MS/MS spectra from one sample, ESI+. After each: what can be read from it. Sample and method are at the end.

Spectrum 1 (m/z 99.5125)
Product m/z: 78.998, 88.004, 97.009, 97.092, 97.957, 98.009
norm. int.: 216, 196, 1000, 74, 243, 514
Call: Not annotated. RT 6.3 min.

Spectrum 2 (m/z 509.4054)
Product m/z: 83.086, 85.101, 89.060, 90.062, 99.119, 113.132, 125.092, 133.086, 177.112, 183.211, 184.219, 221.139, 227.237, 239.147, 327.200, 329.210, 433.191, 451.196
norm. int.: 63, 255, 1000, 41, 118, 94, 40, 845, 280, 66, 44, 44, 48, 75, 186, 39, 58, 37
ion: C6H11+, C6H13+, -, -, -, C8H17+, -, -, -, C13H27+, -, -, C15H31O+, -, -, -, -, -
Call: Ion C27H57O8+, likely [M+H]+ of C27H56O8; structure open. Likely class: Organooxygen compounds. Confidence 0.95. RT 6.3 min.
Chance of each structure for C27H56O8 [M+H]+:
CCCCCCCCCCCCCOCCOCCOCCOCCOCCOCCOCCO (13%)
CC(C)CCCCCCCCCCOCCOCCOCCOCCOCCOCCOCCO (9%)
not listed (78%)

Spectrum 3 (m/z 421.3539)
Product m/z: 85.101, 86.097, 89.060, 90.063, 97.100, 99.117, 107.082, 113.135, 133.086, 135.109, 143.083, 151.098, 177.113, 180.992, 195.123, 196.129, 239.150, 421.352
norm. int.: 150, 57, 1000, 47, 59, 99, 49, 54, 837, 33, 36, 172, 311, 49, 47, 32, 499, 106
ion: C6H13+, -, -, -, -, C7H15+, -, -, -, -, -, C6H15O4+, -, -, C8H19O5+, -, C10H23O6+, C23H49O6+ (precursor)
Call: Ion C23H49O6+, likely [M+H]+ of C23H48O6; structure open. Likely class: Organooxygen compounds. Confidence 0.92. RT 6.4 min.
Chance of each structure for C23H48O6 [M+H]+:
2-[2-[2-[2-(2-tridecoxyethoxy)ethoxy]ethoxy]ethoxy]ethanol, CCCCCCCCCCCCCOCCOCCOCCOCCOCCO (46%)
CC(C)CC(C)CC(C)CC(C)COCCOCCOCCOCCOCCO (4%)
CC(C)CC(C)CCCC(C)CCOCCOCCOCCOCCOCCO (3%)
not listed (47%)

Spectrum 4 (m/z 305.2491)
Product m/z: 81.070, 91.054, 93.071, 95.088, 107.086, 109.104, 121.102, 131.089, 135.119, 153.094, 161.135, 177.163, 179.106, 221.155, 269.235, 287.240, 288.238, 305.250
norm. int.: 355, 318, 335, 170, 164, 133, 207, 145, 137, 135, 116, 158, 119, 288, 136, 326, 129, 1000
ion: C6H9+, C7H7+, C7H9+, -, C8H11+, -, C9H13+, -, -, -, -, C13H21+, -, C14H21O2+, -, -, -, C20H33O2+ (precursor)
Call: Composition C20H33O2+; not identified further. Confidence 1.00. RT 6.8 min.

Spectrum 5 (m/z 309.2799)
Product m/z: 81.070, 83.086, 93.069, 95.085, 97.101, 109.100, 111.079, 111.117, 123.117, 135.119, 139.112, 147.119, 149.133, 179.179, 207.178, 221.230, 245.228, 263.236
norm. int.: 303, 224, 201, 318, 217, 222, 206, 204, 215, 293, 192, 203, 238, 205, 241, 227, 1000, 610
ion: C6H9+, C6H11+, -, C7H11+, C7H13+, -, -, C8H15+, C9H15+, -, C9H15O+, -, C11H17+, C13H23+, -, -, C18H29+, C18H31O+
Call: Ion C20H37O2+, likely [M+H]+ of C20H36O2; structure open. Likely class: Fatty Acyls. Confidence 0.93. RT 6.8 min.

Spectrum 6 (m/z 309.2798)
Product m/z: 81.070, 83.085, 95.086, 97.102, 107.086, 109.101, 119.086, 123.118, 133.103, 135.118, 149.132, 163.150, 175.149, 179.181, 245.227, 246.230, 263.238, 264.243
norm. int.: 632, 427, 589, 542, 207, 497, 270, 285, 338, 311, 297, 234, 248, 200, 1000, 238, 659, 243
ion: C6H9+, C6H11+, C7H11+, C7H13+, C8H11+, C8H13+, C9H11+, C9H15+, -, C10H15+, C11H17+, -, -, -, C18H29+, -, C18H31O+, -
Call: Ion C20H37O2+, likely [M+H]+ of C20H36O2; structure open. Likely class: Fatty Acyls. Confidence 0.98. RT 6.9 min.

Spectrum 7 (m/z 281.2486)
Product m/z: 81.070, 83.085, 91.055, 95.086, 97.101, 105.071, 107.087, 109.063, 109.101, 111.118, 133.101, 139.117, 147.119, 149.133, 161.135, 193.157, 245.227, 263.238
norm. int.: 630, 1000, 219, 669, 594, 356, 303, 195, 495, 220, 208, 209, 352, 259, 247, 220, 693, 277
ion: C6H9+, C6H11+, C7H7+, C7H11+, C7H13+, C8H9+, -, -, C8H13+, C8H15+, C10H13+, -, -, C11H17+, -, -, C18H29+, C18H31O+
Call: Composition C18H33O2+; not identified further. Confidence 1.00. RT 6.9 min.

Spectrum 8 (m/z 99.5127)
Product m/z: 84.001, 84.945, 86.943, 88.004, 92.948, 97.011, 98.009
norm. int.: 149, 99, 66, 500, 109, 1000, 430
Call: Not annotated. RT 6.9 min.

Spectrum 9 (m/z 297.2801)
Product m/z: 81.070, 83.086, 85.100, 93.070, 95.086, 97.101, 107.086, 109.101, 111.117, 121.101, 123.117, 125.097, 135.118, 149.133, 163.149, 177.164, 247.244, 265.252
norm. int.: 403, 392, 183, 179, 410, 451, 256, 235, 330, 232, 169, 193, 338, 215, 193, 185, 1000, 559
ion: C6H9+, C6H11+, -, C7H9+, C7H11+, C7H13+, C8H11+, C8H13+, C8H15+, C9H13+, C9H15+, C8H13O+, C10H15+, C11H17+, C12H19+, -, C18H31+, C18H33O+
Call: Composition C19H37O2+; not identified further. Likely class: Fatty Acyls. Confidence 1.00. RT 6.9 min.

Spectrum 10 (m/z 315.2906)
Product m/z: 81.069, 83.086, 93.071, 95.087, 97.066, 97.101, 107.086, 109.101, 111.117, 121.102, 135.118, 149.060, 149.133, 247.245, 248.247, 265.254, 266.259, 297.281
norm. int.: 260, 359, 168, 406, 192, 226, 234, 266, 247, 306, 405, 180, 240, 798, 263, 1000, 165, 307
ion: C6H9+, C6H11+, C7H9+, -, C6H9O+, C7H13+, C8H11+, C8H13+, C8H15+, C9H13+, C10H15+, -, C11H17+, -, -, C18H33O+, -, C19H37O2+
Call: Ion C19H39O3+, likely [M+H]+ of C19H38O3; structure open. Likely class: Fatty Acyls. Confidence 0.96. RT 6.9 min.

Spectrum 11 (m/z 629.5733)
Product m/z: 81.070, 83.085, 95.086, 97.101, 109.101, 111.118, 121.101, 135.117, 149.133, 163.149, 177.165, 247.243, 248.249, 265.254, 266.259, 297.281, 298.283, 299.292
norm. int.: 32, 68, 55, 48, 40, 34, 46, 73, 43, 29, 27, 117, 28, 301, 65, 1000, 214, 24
ion: -, C6H11+, C7H11+, C7H13+, -, -, C9H13+, C10H15+, C11H17+, -, -, C18H31+, -, C18H33O+, -, C19H37O2+, -, -
Call: Composition C38H77O6+; not identified further. Likely class: Fatty Acyls. Confidence 0.99. RT 6.9 min.

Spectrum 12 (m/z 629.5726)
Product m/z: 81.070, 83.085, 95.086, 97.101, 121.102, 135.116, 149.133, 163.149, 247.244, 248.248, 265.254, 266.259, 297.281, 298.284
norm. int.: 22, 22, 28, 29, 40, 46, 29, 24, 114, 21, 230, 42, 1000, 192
ion: -, -, -, -, C9H13+, C10H15+, -, -, C18H31+, -, C18H33O+, -, C19H37O2+, -
Call: Composition C38H77O6+; not identified further. Likely class: Fatty Acyls. Confidence 0.99. RT 6.9 min.

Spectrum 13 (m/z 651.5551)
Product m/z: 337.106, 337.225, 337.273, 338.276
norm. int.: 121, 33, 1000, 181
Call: Composition C38H76NaO6+; not identified further. Likely class: Fatty Acyls. Confidence 0.95. RT 7.0 min.

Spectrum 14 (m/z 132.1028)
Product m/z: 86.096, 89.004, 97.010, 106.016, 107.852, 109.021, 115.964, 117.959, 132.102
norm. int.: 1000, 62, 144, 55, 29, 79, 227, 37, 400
ion: C5H12N+, -, -, -, -, -, -, -, C6H14NO2+ (precursor)
Call: Ion C6H14NO2+, likely [M+H]+ of C6H13NO2; structure open. Likely class: Carboxylic acids and derivatives. Confidence 0.98. RT 7.1 min.
Chance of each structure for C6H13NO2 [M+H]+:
Leucine, CC(C)CC(N)C(=O)O (26%)
Isoleucine, CCC(C)C(N)C(=O)O (7%)
not listed (67%)

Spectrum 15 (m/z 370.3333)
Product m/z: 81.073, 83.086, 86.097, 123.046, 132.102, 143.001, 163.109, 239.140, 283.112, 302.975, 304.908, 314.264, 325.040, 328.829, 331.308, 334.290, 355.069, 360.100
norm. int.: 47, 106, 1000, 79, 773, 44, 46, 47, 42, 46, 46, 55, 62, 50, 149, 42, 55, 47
ion: -, C6H11+, C5H12N+, -, C6H14NO2+, -, -, -, -, -, -, -, -, -, -, -, -, -
Call: Composition C22H44NO3+; not identified further. Confidence 1.00. RT 7.1 min.

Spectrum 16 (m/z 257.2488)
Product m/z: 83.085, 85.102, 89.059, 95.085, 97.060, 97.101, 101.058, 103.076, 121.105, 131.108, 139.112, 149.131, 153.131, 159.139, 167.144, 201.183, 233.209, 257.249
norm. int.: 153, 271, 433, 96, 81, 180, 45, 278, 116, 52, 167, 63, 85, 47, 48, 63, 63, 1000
ion: C6H11+, C6H13+, -, C7H11+, -, C7H13+, -, C5H11O2+, -, -, C9H15O+, -, -, C9H19O2+, -, -, -, C16H33O2+ (precursor)
Call: Composition C16H33O2+; not identified further. Likely class: Fatty Acyls. Confidence 0.99. RT 7.2 min.
Chance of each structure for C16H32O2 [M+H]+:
Methyl pentadecanoate, CCCCCCCCCCCCCCC(=O)OC (34%)
Tetradecyl acetate, CCCCCCCCCCCCCCOC(C)=O (5%)
Ethyl myristate, CCCCCCCCCCCCCC(=O)OCC (4%)
not listed (57%)

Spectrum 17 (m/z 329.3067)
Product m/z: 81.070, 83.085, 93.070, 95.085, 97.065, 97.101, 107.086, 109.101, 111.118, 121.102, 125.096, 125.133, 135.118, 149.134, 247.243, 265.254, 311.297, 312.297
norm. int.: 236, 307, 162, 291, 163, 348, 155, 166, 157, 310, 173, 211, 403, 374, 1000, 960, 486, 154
ion: C6H9+, -, C7H9+, C7H11+, C6H9O+, C7H13+, C8H11+, C8H13+, C8H15+, C9H13+, C8H13O+, C9H17+, C10H15+, C11H17+, C18H31+, C18H33O+, C20H39O2+, -
Call: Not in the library, but it fragments like FA 18:1 ethyl ester offset by +18.0106 = +H2O. Ion formula C20H41O3+. Probably water added: a hydrated form, or a less dehydrated ion of the same compound; the site is not known. The link is tentative. RT 7.2 min.

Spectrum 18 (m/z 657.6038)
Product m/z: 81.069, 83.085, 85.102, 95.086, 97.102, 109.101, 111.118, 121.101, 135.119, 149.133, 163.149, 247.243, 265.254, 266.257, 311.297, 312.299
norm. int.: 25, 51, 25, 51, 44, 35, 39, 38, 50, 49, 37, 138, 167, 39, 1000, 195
ion: -, C6H11+, -, C7H11+, C7H13+, -, -, -, -, C11H17+, -, C18H31+, C18H33O+, -, C20H39O2+, -
Call: Composition C40H81O6+; not identified further. Likely class: Fatty Acyls. Confidence 0.99. RT 7.2 min.

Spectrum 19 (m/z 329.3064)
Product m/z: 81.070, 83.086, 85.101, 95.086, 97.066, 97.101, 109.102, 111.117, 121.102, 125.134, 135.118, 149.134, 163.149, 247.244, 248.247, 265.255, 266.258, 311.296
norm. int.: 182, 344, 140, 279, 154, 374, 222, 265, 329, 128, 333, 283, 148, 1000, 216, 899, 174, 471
ion: C6H9+, C6H11+, C6H13+, C7H11+, -, C7H13+, C8H13+, C8H15+, C9H13+, -, C10H15+, C11H17+, C12H19+, C18H31+, -, -, -, C20H39O2+
Call: Ion C20H41O3+, likely [M+H]+ of C20H40O3; structure open. Likely class: Fatty Acyls. Confidence 0.97. RT 7.3 min.
Chance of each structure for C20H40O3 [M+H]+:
ethyl 12-hydroxyoctadecanoate, CCCCCCC(O)CCCCCCCCCCC(=O)OCC (9%)
ethyl 10-hydroxyoctadecanoate, CCCCCCCCC(O)CCCCCCCCC(=O)OCC (7%)
ethyl 9-hydroxyoctadecanoate, CCCCCCCCCC(O)CCCCCCCC(=O)OCC (6%)
not listed (78%)

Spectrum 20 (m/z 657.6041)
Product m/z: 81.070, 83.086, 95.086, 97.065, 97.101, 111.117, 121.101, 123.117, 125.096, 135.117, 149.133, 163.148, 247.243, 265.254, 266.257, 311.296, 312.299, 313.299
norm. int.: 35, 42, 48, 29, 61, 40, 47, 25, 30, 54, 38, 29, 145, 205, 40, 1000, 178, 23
ion: -, C6H11+, C7H11+, -, C7H13+, C8H15+, C9H13+, -, -, C10H15+, -, -, C18H31+, C18H33O+, -, C20H39O2+, -, -
Call: Composition C40H81O6+; not identified further. Likely class: Fatty Acyls. Confidence 0.99. RT 7.3 min.

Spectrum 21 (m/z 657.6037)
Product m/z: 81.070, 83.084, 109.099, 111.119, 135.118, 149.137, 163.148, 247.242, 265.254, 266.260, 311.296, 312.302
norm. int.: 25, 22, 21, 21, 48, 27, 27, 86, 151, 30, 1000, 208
ion: -, -, -, -, C10H15+, -, -, C18H31+, C18H33O+, -, C20H39O2+, -
Call: Composition C40H81O6+; not identified further. Likely class: Fatty Acyls. Confidence 0.99. RT 7.3 min.

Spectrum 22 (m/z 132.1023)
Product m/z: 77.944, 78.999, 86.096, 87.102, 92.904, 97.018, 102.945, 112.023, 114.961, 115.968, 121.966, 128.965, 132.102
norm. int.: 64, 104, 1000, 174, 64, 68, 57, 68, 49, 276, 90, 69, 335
ion: -, -, C5H12N+, -, -, -, -, -, -, -, -, -, C6H14NO2+ (precursor)
Call: Ion C6H14NO2+, likely [M+H]+ of C6H13NO2; structure open. Likely class: Carboxylic acids and derivatives. Confidence 0.94. RT 7.6 min.
Chance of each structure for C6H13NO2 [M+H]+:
Leucine, CC(C)CC(N)C(=O)O (50%)
Isoleucine, CCC(C)C(N)C(=O)O (7%)
not listed (43%)

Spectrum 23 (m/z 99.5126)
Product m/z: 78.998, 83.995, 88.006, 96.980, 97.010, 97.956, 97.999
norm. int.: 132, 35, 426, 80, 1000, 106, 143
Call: Unknown. RT 7.9 min.

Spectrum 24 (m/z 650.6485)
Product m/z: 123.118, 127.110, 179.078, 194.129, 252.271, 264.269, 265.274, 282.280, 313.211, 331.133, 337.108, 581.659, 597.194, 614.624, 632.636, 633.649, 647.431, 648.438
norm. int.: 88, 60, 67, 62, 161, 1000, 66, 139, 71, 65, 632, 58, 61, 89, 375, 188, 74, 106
ion: C9H15+, -, -, -, -, C18H34N+, -, C18H36NO+, -, -, -, -, -, C42H80NO+, C42H82NO2+, -, -, -
Call: Cer 18:1;O2/24:0, C42H83NO3, [M+H]+; ceramide by its class-specific fragments. RT 8.2 min.

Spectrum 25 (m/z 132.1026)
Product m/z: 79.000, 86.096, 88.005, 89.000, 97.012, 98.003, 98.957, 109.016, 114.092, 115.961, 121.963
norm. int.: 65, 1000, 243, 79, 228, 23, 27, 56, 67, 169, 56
ion: -, C5H12N+, -, -, -, -, -, -, C6H12NO+, -, -
Call: Ion C6H14NO2+, likely [M+H]+ of C6H13NO2; structure open. Likely class: Carboxylic acids and derivatives. Confidence 0.98. RT 8.3 min.
Chance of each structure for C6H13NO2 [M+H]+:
Leucine, CC(C)CC(N)C(=O)O (13%)
Isoleucine, CCC(C)C(N)C(=O)O (6%)
Norleucine, CCCCC(N)C(=O)O (4%)
not listed (77%)

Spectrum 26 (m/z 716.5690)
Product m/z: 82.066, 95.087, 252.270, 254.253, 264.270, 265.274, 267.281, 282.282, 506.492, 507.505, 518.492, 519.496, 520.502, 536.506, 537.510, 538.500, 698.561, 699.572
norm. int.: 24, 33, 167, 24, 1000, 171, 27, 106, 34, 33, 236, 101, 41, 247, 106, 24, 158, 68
ion: -, -, C17H34N+, -, C18H34N+, -, -, -, -, -, C34H64NO2+, -, -, C34H66NO3+, -, -, C40H76NO8+, -
Call: Ion C40H78NO9+, likely [M+H]+ of C40H77NO9; structure open. Likely class: Sphingolipids. Confidence 0.98. RT 8.6 min.

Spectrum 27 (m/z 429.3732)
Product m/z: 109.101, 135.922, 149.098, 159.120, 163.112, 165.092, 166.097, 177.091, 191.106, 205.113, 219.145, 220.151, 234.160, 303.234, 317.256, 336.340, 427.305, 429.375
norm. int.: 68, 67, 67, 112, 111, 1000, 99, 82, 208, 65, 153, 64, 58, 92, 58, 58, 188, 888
ion: C8H13+, -, -, -, C11H15O+, C10H13O2+, -, C11H13O2+, -, -, -, -, -, C20H31O2+, -, -, -, C29H49O2+ (precursor)
Call: Composition C29H49O2+; not identified further. Confidence 0.93. RT 9.0 min.

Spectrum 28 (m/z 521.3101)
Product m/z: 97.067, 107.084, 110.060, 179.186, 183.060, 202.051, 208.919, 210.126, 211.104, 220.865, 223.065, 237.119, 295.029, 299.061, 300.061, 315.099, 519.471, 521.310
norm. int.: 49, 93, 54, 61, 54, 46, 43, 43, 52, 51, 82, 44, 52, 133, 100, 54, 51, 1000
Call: No annotation. RT 9.0 min.

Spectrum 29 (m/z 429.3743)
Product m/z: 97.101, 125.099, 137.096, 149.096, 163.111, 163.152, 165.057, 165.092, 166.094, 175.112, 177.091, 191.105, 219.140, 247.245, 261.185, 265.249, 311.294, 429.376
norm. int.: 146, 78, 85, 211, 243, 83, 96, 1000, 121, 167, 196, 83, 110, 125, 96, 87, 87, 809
ion: C7H13+, -, C9H13O+, C10H13O+, C11H15O+, -, -, C10H13O2+, -, C12H15O+, C11H13O2+, -, -, -, C17H25O2+, -, C20H39O2+, C29H49O2+ (precursor)
Call: Composition C29H49O2+; not identified further. Confidence 0.99. RT 9.1 min.

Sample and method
Source: Homo sapiens
MS platform: maXis
Preparation in this study: Stool extracted with 90% ethanol, diluted 2x, injected in 50% methanol; C18 reversed-phase UHPLC, Bruker maXis Impact QTOF, positive mode LC-MS/MS.
Study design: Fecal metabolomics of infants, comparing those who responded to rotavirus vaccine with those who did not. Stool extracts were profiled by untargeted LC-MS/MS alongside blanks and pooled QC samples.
Run details: material: stool; cesarean delivery: Yes; clinical group: rotavirus vaccine responder; treatment: antibiotic use: Never; extract: 90% ethanol
Data set: CMI - UVA Fecal Metabolomics Rotavirus Dataset
Repository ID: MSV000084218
